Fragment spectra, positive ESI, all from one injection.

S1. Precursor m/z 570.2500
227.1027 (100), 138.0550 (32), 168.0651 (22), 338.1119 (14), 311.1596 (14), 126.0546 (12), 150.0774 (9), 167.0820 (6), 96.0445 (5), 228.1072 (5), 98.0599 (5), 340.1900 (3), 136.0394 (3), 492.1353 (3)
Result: Unknown. Observed at 84 s.

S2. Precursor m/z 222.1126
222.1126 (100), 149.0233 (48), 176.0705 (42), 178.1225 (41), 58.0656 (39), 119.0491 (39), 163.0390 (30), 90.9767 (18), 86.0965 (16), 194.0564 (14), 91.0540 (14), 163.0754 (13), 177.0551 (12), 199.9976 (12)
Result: Ion C12H16NO3+, likely [M+H]+ of C12H15NO3; structure open. (p = 0.90). Observed at 85 s.
Peaks: 222.1126 precursor; 178.1225 C11H16NO+ loss of CO2; 177.0551 C10H9O3+ loss of C2H7N; 176.0705 C10H10NO2+ loss of C2H6O; 163.0754 C10H11O2+ loss of C2H5NO; 163.0390 C9H7O3+ loss of C3H9N; 149.0233 C8H5O3+ loss of C4H11N; 119.0491 C8H7O+; 91.0540 C7H7+; 86.0965 C5H12N+; 58.0656 C3H8N+

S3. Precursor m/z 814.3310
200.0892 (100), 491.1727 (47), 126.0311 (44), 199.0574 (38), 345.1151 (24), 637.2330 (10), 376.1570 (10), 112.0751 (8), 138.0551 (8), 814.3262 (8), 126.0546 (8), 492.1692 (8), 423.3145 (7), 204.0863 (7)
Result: No confident match or formula. Observed at 96 s.

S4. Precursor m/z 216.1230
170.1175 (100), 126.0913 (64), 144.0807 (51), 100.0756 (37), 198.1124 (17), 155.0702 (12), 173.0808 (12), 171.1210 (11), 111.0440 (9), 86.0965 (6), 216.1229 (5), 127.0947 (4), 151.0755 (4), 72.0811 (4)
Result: Ion C10H18NO4+, likely [M+H]+ of C10H17NO4; structure open. (p = 0.93). Observed at 98 s.
Peaks: 216.1229 precursor; 198.1124 C10H16NO3+ loss of H2O; 173.0808 C8H13O4+ loss of C2H5N; 170.1175 C9H16NO2+ loss of CH2O2; 155.0702 C8H11O3+ loss of C2H7NO; 151.0755 C9H11O2+ loss of CH7NO2; 144.0807 C10H10N+ loss of H8O4; 126.0913 C7H12NO+ loss of C3H6O3; 111.0440 C6H7O2+; 100.0756 C5H10NO+; 86.0965 C5H12N+

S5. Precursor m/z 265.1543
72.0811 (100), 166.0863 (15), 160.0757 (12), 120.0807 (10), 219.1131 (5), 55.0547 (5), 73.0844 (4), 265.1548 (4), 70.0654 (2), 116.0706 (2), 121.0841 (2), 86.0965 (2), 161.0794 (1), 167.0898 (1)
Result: Putatively Valylphenylalanine (C14H20N2O3, [M+H]+): C(=O)(NC(Cc1ccccc1)C(=O)O)C(N)C(C)C. Belongs to Organic acids and derivatives > Carboxylic acids and derivatives. Observed at 105 s.
Peaks: 265.1548 precursor; 166.0863 C9H12NO2+ (piece *NC(Cc1ccccc1)C(=O)O); 120.0807 C8H10N+ phenylalanine immonium; 116.0706 C5H10NO2+; 86.0965 C5H12N+; 72.0811 C4H10N+ valine immonium; 70.0654 C4H8N+; 55.0547 C4H7+

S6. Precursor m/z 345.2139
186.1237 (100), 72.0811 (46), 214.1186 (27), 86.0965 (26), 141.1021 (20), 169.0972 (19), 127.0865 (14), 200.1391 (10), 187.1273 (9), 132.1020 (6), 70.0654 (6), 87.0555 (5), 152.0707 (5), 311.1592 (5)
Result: Ion C15H29N4O5+, likely [M+H]+ of C15H28N4O5; structure open. (p = 0.98). Observed at 108 s.
Ranked candidates for C15H28N4O5 [M+H]+: 0.11 Asn-Val-Ile, CCC(C)C(NC(=O)C(NC(=O)C(N)CC(N)=O)C(C)C)C(=O)O; 0.05 Asn-Val-Leu, CC(C)CC(NC(=O)C(NC(=O)C(N)CC(N)=O)C(C)C)C(=O)O; 0.84 not listed
Peaks: 214.1186 C9H16N3O3+; 200.1391 C9H18N3O2+; 186.1237 C8H16N3O2+; 169.0972 C8H13N2O2+; 152.0707 C8H10NO2+; 141.1021 C7H13N2O+; 132.1020 C6H14NO2+; 127.0865 C6H11N2O+; 87.0555 C3H7N2O+; 86.0965 C5H12N+; 72.0811 C4H10N+; 70.0654 C4H8N+

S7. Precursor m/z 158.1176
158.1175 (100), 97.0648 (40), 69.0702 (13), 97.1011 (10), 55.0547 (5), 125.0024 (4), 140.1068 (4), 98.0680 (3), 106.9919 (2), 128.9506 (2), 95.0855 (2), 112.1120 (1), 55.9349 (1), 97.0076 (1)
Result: Ion formula C8H16NO2+; adduct and structure open. (p = 1.00). Observed at 109 s.
Peaks: 158.1175 precursor; 140.1068 C8H14NO+ loss of H2O; 97.1011 C7H13+ loss of CH3NO2; 97.0648 C6H9O+ loss of C2H7NO; 95.0855 C7H11+ loss of CH5NO2; 69.0702 C5H9+ loss of C3H7NO2; 55.0547 C4H7+

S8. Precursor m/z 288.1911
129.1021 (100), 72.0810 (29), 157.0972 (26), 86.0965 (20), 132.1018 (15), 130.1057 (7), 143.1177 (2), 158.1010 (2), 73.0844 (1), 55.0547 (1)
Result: Ion C13H26N3O4+, likely [M+H]+ of C13H25N3O4; structure open. Likely class: Carboxylic acids and derivatives. (p = 1.00). Observed at 111 s.
Ranked candidates for C13H25N3O4 [M+H]+: 0.32 Gly-Val-Leu, CC(C)CC(NC(=O)C(NC(=O)CN)C(C)C)C(=O)O; 0.07 Gly-Val-Ile, CCC(C)C(NC(=O)C(NC(=O)CN)C(C)C)C(=O)O; 0.61 not listed
Peaks: 157.0972 C7H13N2O2+; 132.1018 C6H14NO2+; 129.1021 C6H13N2O+; 86.0965 C5H12N+; 72.0810 C4H10N+

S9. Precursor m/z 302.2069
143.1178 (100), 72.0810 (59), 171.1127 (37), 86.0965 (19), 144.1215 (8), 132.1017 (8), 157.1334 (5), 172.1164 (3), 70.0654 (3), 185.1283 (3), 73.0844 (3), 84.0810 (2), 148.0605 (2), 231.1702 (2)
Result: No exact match. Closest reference: H-Leu-Ile-OH, CCC(C)C(NC(=O)C(N)CC(C)C)C(=O)O ([M+H]+ 245.1860), shifted by +57.0215 (+C2H3NO). Formula C14H27N3O4, [M+H]+. The formula is firmer than the structure. Observed at 111 s.
Peaks: 143.1178 C7H15N2O+; 132.1017 C6H14NO2+; 86.0965 C5H12N+; 84.0810 C5H10N+; 72.0810 C4H10N+; 70.0654 C4H8N+

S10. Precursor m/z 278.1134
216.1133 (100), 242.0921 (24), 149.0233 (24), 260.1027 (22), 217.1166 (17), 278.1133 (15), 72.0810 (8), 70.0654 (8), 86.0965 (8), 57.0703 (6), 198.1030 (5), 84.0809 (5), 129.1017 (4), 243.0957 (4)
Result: Ion C13H16N3O4+, likely [M+H]+ of C13H15N3O4; structure open. (p = 0.86). Observed at 114 s.
Peaks: 278.1133 precursor; 260.1027 C13H14N3O3+ loss of H2O; 242.0921 C13H12N3O2+ loss of 2 H2O; 216.1133 C12H14N3O+ loss of CH2O3; 198.1030 C12H12N3+ loss of CH4O4; 149.0233 C8H5O3+; 86.0965 C5H12N+; 84.0809 C5H10N+; 72.0810 C4H10N+; 70.0654 C4H8N+; 57.0703 C4H9+

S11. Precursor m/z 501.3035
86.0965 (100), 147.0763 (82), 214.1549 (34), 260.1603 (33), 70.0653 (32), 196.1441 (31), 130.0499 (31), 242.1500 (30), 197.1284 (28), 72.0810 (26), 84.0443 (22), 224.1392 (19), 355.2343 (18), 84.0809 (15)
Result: Ion C22H41N6O7+, likely [M+H]+ of C22H40N6O7; structure open. Likely class: Polypeptides. (p = 0.96). Observed at 116 s.
Ranked candidates for C22H40N6O7 [M+H]+: 0.11 CC(C)CC(NC(=O)C(N)CCC(N)=O)C(=O)NC(CC(C)C)C(=O)NC(CCC(N)=O)C(=O)O (in silico); 0.04 CCC(C)C(NC(=O)C(N)CCC(N)=O)C(=O)NC(CC(C)C)C(=O)NC(CCC(N)=O)C(=O)O (in silico); 0.85 not listed
Peaks: 355.2343 C17H31N4O4+; 260.1603 C11H22N3O4+; 242.1500 C11H20N3O3+; 224.1392 C11H18N3O2+; 214.1549 C10H20N3O2+; 197.1284 C10H17N2O2+; 196.1441 C10H18N3O+; 147.0763 C5H11N2O3+; 130.0499 C5H8NO3+; 86.0965 C5H12N+; 84.0809 C5H10N+; 84.0443 C4H6NO+; 72.0810 C4H10N+; 70.0653 C4H8N+

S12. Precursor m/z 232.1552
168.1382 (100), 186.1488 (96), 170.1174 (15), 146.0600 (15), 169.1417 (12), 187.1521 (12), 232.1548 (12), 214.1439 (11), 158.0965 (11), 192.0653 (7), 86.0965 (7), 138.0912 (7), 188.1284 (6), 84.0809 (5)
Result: Ion formula C11H22NO4+; adduct and structure open. Likely class: Carboxylic acids and derivatives. (p = 1.00). Observed at 117 s.
Peaks: 232.1548 precursor; 214.1439 C11H20NO3+ loss of H2O; 188.1284 C9H18NO3+ loss of C2H4O; 186.1488 C10H20NO2+ loss of CH2O2; 170.1174 C9H16NO2+ loss of C2H6O2; 168.1382 C10H18NO+ loss of CH2O2 + H2O; 138.0912 C8H12NO+ loss of C3H10O3; 86.0965 C5H12N+; 84.0809 C5H10N+

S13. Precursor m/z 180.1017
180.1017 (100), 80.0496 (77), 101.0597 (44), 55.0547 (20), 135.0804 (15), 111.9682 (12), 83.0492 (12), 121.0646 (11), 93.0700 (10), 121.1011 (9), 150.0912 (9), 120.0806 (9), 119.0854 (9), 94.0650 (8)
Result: Ion formula C10H14NO2+; adduct and structure open. (p = 0.99). Observed at 120 s.
Ranked candidates for C10H14NO2 [M]+: 0.16 carboxybutylpyridinium, O=C(O)CCCC[n+]1ccccc1; 0.84 not listed
Peaks: 180.1017 precursor; 150.0912 C9H12NO+ loss of CH2O; 135.0804 C9H11O+ loss of CH3NO; 121.0646 C8H9O+ loss of C2H5NO; 120.0806 C8H10N+ loss of C2H4O2; 119.0854 C9H11+ loss of CH3NO2; 101.0597 C5H9O2+ loss of C5H5N; 94.0650 C6H8N+ loss of C4H6O2; 93.0700 C7H9+ loss of C3H5NO2; 83.0492 C5H7O+ loss of C5H7NO; 80.0496 C5H6N+; 55.0547 C4H7+

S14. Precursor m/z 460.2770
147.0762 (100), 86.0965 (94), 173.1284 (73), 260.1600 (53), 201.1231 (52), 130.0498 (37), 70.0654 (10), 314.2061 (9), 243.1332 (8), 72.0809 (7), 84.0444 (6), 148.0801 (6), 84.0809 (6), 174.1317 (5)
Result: Ion C20H38N5O7+, likely [M+H]+ of C20H37N5O7; structure open. (p = 0.98). Observed at 122 s.
Peaks: 314.2061 C15H28N3O4+; 260.1600 C11H22N3O4+; 243.1332 C11H19N2O4+; 201.1231 C9H17N2O3+; 173.1284 C8H17N2O2+; 147.0762 C5H11N2O3+; 130.0498 C5H8NO3+; 86.0965 C5H12N+; 84.0809 C5H10N+; 84.0444 C4H6NO+; 72.0809 C4H10N+; 70.0654 C4H8N+

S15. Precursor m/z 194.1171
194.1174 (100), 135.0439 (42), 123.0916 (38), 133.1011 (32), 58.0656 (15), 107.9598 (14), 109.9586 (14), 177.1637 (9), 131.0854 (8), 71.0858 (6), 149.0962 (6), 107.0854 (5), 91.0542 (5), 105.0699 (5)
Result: Ion formula C11H16NO2+; adduct and structure open. (p = 0.96). Observed at 126 s.
Peaks: 194.1174 precursor; 149.0962 C10H13O+ loss of CH3NO; 135.0439 C8H7O2+ loss of C3H9N; 131.0854 C10H11+ loss of CH5NO2; 107.0854 C8H11+ loss of C3H5NO2; 105.0699 C8H9+ loss of C3H7NO2; 91.0542 C7H7+; 71.0858 C5H11+; 58.0656 C3H8N+

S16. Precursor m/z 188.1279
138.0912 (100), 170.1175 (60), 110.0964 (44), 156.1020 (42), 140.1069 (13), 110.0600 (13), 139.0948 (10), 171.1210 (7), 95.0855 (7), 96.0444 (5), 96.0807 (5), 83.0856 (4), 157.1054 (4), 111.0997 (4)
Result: Ion C9H18NO3+, likely [M+H]+ of C9H17NO3; structure open. (p = 0.99). Observed at 131 s.
Peaks: 170.1175 C9H16NO2+ loss of H2O; 156.1020 C8H14NO2+ loss of CH4O; 140.1069 C8H14NO+ loss of CH4O2; 138.0912 C8H12NO+ loss of CH6O2; 110.0964 C7H12N+ loss of C2H6O3; 110.0600 C6H8NO+ loss of C3H10O2; 96.0807 C6H10N+ loss of C3H8O3; 96.0444 C5H6NO+ loss of C4H12O2; 95.0855 C7H11+ loss of C2H7NO3; 83.0856 C6H11+

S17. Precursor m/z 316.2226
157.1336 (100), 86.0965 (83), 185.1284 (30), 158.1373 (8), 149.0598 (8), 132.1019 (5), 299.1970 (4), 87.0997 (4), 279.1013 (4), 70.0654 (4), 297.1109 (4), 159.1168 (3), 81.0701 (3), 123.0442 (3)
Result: Ion C15H30N3O4+, likely [M+H]+ of C15H29N3O4; structure open. (p = 0.97). Observed at 133 s.
Ranked candidates for C15H29N3O4 [M+H]+: 0.08 Ala-Ile-Ile, CCC(C)C(NC(=O)C(NC(=O)C(C)N)C(C)CC)C(=O)O; 0.06 Ala-Ile-Leu, CCC(C)C(NC(=O)C(C)N)C(=O)NC(CC(C)C)C(=O)O; 0.05 Ala-Leu-Ile, CCC(C)C(NC(=O)C(CC(C)C)NC(=O)C(C)N)C(=O)O; 0.03 Ala-Leu-Leu, CC(C)CC(NC(=O)C(CC(C)C)NC(=O)C(C)N)C(=O)O; 0.78 not listed
Peaks: 299.1970 C15H27N2O4+ loss of NH3; 185.1284 C9H17N2O2+; 157.1336 C8H17N2O+; 149.0598 C9H9O2+; 132.1019 C6H14NO2+; 86.0965 C5H12N+

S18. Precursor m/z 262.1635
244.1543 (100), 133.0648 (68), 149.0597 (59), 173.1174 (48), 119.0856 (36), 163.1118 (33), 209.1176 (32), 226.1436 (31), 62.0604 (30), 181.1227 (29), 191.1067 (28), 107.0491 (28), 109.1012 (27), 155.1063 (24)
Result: Ion C12H24NO5+, likely [M+H]+ of C12H23NO5; structure open. (p = 0.84). Observed at 133 s.
Peaks: 244.1543 C12H22NO4+ loss of H2O; 226.1436 C12H20NO3+ loss of 2 H2O; 209.1176 C12H17O3+ loss of 2 H2O + NH3; 191.1067 C12H15O2+ loss of H9NO3; 181.1227 C11H17O2+ loss of CH7NO3; 173.1174 C9H17O3+ loss of C3H7NO2; 163.1118 C11H15O+ loss of CH9NO4; 155.1063 C9H15O2+; 149.0597 C9H9O2+; 133.0648 C9H9O+; 119.0856 C9H11+; 109.1012 C8H13+; 107.0491 C7H7O+; 62.0604 C2H8NO+

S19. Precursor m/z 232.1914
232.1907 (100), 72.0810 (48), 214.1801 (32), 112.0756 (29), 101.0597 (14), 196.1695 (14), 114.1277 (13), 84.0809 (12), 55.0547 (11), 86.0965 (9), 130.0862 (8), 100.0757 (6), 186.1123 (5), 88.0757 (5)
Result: Ion C12H26NO3+, likely [M+H]+ of C12H25NO3; structure open. (p = 0.92). Observed at 134 s.
Peaks: 232.1907 precursor; 214.1801 C12H24NO2+ loss of H2O; 196.1695 C12H22NO+ loss of 2 H2O; 130.0862 C6H12NO2+; 114.1277 C7H16N+; 112.0756 C6H10NO+; 101.0597 C5H9O2+; 100.0757 C5H10NO+; 88.0757 C4H10NO+; 86.0965 C5H12N+; 84.0809 C5H10N+; 72.0810 C4H10N+; 55.0547 C4H7+

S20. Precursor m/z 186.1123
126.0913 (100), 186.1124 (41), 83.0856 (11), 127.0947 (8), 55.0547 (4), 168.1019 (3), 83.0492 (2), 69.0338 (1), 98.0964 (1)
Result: Ion formula C9H16NO3+; adduct and structure open. (p = 0.99). Observed at 135 s.
Peaks: 186.1124 precursor; 126.0913 C7H12NO+ loss of C2H4O2; 83.0856 C6H11+

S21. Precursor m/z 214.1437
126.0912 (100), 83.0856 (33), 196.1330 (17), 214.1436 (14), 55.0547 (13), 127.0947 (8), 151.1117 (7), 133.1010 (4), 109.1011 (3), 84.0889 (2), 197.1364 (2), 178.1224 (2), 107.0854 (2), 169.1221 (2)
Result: Ion formula C11H20NO3+; adduct and structure open. (p = 1.00). Observed at 140 s.
Peaks: 214.1436 precursor; 196.1330 C11H18NO2+ loss of H2O; 151.1117 C10H15O+ loss of CH5NO2; 126.0912 C7H12NO+ loss of C4H8O2; 83.0856 C6H11+; 55.0547 C4H7+

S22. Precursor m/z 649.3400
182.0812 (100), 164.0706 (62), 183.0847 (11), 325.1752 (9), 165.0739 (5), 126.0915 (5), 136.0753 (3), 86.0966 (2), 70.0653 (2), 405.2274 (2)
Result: Not annotated. Observed at 141 s.

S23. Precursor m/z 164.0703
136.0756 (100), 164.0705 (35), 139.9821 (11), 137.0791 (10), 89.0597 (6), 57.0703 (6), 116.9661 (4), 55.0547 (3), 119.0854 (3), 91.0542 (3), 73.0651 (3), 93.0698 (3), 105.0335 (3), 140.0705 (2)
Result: Ion formula C9H10NO2+; adduct and structure open. (p = 1.00). Observed at 141 s.
Ranked candidates for C9H11NO3 [M+H-H2O]+: 0.15 Tyrosine, NC(Cc1ccc(O)cc1)C(=O)O; 0.85 not listed
Peaks: 164.0705 precursor; 136.0756 C8H10NO+ loss of CO

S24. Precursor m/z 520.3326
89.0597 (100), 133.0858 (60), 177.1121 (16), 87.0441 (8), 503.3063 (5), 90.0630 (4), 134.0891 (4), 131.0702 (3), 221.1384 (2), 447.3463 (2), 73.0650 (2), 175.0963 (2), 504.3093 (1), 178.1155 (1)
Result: Neutral formula C22H46O12 ([M+NH4]+); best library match undecaethylene glycol, SMILES OCCOCCOCCOCCOCCOCCOCCOCCOCCOCCOCCO. No standard was run, so an isomer is possible. Belongs to Organooxygen compounds. Observed at 141 s.
Peaks: 503.3063 C22H47O12+ loss of NH3; 221.1384 C10H21O5+ (piece *CCOCCOCCOCCOCCO); 177.1121 C8H17O4+ (piece *CCOCCOCCOCCO); 175.0963 C8H15O4+; 131.0702 C6H11O3+; 89.0597 C4H9O2+ (piece *CCOCCO); 87.0441 C4H7O2+; 73.0650 C4H9O+

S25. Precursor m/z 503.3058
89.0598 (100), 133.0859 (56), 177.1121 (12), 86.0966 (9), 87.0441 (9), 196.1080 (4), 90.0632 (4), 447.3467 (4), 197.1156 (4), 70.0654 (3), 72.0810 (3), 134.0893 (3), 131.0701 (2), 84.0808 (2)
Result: [M+H]+ of undecaethylene glycol (C22H46O12); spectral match. O(CCOCCO)CCOCCOCCOCCOCCOCCOCCOCCOCCO A positional isomer or stereoisomer could give the same spectrum. Belongs to Organooxygen compounds. Observed at 142 s.
Peaks: 177.1121 C8H17O4+ (piece *CCOCCOCCOCCO); 131.0701 C6H11O3+; 89.0598 C4H9O2+ (piece *CCOCCO); 87.0441 C4H7O2+

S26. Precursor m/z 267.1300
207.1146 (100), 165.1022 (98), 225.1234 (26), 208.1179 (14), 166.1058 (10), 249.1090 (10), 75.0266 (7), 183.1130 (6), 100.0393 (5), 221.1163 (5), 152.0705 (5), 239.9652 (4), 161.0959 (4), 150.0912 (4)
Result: No annotation. Observed at 143 s.

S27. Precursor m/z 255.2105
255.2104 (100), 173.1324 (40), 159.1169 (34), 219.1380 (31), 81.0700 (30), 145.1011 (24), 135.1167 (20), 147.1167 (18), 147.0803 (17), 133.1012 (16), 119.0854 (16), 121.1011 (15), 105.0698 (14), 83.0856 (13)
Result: Ion formula C19H27+; adduct and structure open. Likely class: Steroids and steroid derivatives. (p = 1.00). Observed at 145 s.
Peaks: 255.2104 precursor; 173.1324 C13H17+ loss of C6H10; 159.1169 C12H15+ loss of C7H12; 147.1167 C11H15+; 145.1011 C11H13+; 135.1167 C10H15+; 119.0854 C9H11+; 105.0698 C8H9+; 83.0856 C6H11+; 81.0700 C6H9+

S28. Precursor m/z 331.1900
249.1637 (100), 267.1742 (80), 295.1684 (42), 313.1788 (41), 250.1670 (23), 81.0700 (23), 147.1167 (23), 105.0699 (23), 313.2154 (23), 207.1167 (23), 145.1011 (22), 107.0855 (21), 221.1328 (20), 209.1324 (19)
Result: Level 4: C20H27O4+. Observed at 146 s.
Peaks: 313.1788 C20H25O3+ loss of H2O; 295.1684 C20H23O2+ loss of 2 H2O; 267.1742 C19H23O+ loss of CH2O2 + H2O; 249.1637 C19H21+ loss of CH6O4; 221.1328 C17H17+; 209.1324 C16H17+; 147.1167 C11H15+; 145.1011 C11H13+; 107.0855 C8H11+; 105.0699 C8H9+; 81.0700 C6H9+

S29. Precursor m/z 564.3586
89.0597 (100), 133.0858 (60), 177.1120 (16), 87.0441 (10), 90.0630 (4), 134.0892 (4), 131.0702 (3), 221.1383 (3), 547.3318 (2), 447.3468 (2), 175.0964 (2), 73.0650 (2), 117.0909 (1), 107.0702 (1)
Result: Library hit: dodecaethylene glycol; C24H50O13; [M+NH4]+; OCCOCCOCCOCCOCCOCCOCCOCCOCCOCCOCCOCCO. Stereochemistry is not determined. Class: Organic oxygen compounds > Organooxygen compounds. Observed at 146 s.
Peaks: 547.3318 C24H51O13+ loss of NH3; 221.1383 C10H21O5+ (piece *CCOCCOCCOCCOCCO); 177.1120 C8H17O4+ (piece *CCOCCOCCOCCO); 175.0964 C8H15O4+; 131.0702 C6H11O3+; 117.0909 C6H13O2+; 89.0597 C4H9O2+ (piece *CCOCCO); 87.0441 C4H7O2+; 73.0650 C4H9O+

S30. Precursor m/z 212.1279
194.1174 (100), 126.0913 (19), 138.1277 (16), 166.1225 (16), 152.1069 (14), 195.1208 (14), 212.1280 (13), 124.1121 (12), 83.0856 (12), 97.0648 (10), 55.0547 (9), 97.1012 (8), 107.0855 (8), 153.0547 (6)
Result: Ion formula C11H18NO3+; adduct and structure open. (p = 1.00). Observed at 148 s.
Peaks: 212.1280 precursor; 194.1174 C11H16NO2+ loss of H2O; 166.1225 C10H16NO+ loss of CH2O2; 153.0547 C8H9O3+ loss of C3H9N; 152.1069 C9H14NO+ loss of C2H4O2; 138.1277 C9H16N+ loss of C2H2O3; 126.0913 C7H12NO+ loss of C4H6O2; 124.1121 C8H14N+ loss of C3H4O3; 107.0855 C8H11+; 97.1012 C7H13+; 97.0648 C6H9O+; 83.0856 C6H11+; 55.0547 C4H7+

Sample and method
Species: Rattus norvegicus
MS platform: Q Exactive
Study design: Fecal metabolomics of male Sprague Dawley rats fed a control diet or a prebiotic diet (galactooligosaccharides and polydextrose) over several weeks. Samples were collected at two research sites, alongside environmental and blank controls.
Material: feces
Project: ONR RatStudy
